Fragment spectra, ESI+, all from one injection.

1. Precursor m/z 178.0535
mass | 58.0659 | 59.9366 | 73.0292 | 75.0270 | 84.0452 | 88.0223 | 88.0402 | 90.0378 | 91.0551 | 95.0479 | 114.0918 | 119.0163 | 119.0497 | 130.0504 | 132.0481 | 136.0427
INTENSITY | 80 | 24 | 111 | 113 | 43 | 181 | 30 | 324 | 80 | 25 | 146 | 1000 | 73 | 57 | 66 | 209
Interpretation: C6H12NO3S+; most likely C6H11NO3S as [M+H]+. No structure assigned. (p = 0.99). Elutes at 4.4 min.
Chance of each structure for C6H11NO3S [M+H]+: N-Acetyl-S-methyl-cysteine, CSCC(NC(C)=O)C(=O)O 38% | none of these 62%

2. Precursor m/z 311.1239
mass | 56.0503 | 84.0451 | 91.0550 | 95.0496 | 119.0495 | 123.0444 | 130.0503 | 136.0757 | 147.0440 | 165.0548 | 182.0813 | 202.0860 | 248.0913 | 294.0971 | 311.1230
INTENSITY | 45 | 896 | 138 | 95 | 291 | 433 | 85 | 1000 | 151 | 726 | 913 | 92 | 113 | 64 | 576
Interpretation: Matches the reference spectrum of Glutamyltyrosine. Formula C14H18N2O6, ion [M+H]+, structure NC(CCC(=O)NC(Cc1ccc(O)cc1)C(=O)O)C(=O)O. (Organic acids and derivatives > Carboxylic acids and derivatives). Elutes at 4.4 min.

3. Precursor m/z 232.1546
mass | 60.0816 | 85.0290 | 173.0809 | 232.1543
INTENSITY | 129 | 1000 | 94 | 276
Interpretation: CAR 4:0, C11H21NO4, [M+H]+; acylcarnitine by its class-specific fragments. Elutes at 4.4 min.

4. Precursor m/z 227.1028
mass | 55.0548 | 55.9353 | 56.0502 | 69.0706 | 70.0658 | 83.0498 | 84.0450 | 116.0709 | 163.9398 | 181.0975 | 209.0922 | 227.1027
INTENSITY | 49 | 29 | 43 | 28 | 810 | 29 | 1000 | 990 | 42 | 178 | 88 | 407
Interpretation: Neutral formula C10H14N2O4 ([M+H]+); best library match PyroGlu-Pro, SMILES C1(=O)CCC(C(=O)N2CCCC2C(=O)O)N1. Elutes at 4.4 min.

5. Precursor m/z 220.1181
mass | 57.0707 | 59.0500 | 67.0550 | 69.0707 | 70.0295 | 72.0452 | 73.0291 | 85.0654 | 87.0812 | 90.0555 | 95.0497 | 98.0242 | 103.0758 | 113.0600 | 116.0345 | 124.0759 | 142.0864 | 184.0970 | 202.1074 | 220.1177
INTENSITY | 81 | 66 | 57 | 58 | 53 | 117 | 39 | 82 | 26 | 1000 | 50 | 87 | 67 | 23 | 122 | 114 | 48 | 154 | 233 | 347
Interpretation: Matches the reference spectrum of pantothenic acid. Formula C9H17NO5, ion [M+H]+, structure CC(C)(CO)C(O)C(=O)NCCC(=O)O. (Organooxygen compounds). Elutes at 4.4 min.

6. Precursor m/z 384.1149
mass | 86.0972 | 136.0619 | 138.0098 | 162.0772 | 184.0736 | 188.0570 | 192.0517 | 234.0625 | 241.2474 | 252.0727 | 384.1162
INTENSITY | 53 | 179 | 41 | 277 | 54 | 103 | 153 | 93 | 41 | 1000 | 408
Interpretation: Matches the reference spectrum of S-N6-succinyladenosine. Formula C14H17N5O8, ion [M+H]+, structure O=C(O)CC(Nc1ncnc2c1ncn2C1OC(CO)C(O)C1O)C(=O)O. Elutes at 4.5 min.

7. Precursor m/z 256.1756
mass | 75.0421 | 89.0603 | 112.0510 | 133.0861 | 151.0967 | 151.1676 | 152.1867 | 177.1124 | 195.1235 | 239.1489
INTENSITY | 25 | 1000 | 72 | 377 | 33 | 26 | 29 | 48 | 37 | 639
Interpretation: C10H22O6, seen as [M+NH4]+; assigned to pentaethylene glycol, OCCOCCOCCOCCOCCO. Likely class: Organooxygen compounds. (p = 0.91). Elutes at 4.6 min.
Chance of each structure for C10H22O6 [M+NH4]+: pentaethylene glycol, OCCOCCOCCOCCOCCO 91% | none of these 9%

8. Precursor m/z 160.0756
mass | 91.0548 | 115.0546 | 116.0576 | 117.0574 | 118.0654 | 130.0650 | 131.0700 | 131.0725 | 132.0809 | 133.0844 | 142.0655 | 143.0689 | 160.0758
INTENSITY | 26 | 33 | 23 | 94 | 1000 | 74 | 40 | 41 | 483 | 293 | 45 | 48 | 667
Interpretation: C10H10NO+; most likely C10H9NO as [M+H]+. No structure assigned. Likely class: Indoles and derivatives. (p = 0.95). Elutes at 4.6 min.
Chance of each structure for C10H9NO [M+H]+: Indole-3-acetaldehyde, O=CCc1c[nH]c2ccccc12 29% | none of these 71%

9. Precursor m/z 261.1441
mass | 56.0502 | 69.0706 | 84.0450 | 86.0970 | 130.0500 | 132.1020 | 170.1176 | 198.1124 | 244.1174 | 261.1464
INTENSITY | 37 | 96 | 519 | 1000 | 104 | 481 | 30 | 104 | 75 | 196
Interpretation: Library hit: gamma-Glutamylleucine; C11H20N2O5; [M+H]+; CC(C)CC(N=C(O)CCC(N)C(=O)O)C(=O)O. Isomers are not excluded. Elutes at 4.6 min.

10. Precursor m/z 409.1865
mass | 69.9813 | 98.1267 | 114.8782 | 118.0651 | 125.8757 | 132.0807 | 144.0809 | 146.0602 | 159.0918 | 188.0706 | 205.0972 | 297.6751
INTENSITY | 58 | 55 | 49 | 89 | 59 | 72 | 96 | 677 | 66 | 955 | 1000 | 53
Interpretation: Composition C22H25N4O4+; not identified further. Likely class: Indoles and derivatives. (p = 0.99). Elutes at 4.6 min.

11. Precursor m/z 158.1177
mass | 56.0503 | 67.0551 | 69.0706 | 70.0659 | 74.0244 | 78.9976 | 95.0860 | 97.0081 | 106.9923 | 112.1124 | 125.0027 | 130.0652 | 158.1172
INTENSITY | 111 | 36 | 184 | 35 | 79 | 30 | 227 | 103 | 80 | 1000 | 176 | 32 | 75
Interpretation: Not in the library, but it fragments like cycloleucine (NC1(C(=O)O)CCCC1) offset by +28.0313 = +C2H4. Ion C8H16NO2+, neutral C8H15NO2. The formula is firmer than the structure. Elutes at 4.7 min.

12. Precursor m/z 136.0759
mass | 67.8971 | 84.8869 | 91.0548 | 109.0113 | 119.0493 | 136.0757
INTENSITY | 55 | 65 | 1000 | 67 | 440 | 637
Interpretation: Composition C8H10NO+; not identified further. (p = 1.00). Elutes at 4.7 min.

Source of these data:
Organism: Mus musculus
Acquired on: Q Exactive
Preparation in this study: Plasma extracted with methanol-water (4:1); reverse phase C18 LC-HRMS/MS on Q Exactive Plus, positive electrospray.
This injection: method: C18 positive, Q Exactive Plus; material: blood plasma; extract: methanol-water (4:1); strain: C57Bl/6j; health: healthy; treatment: control diet
Study: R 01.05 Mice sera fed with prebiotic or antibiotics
Tags: C57Bl/6, Mice, plasma
Repository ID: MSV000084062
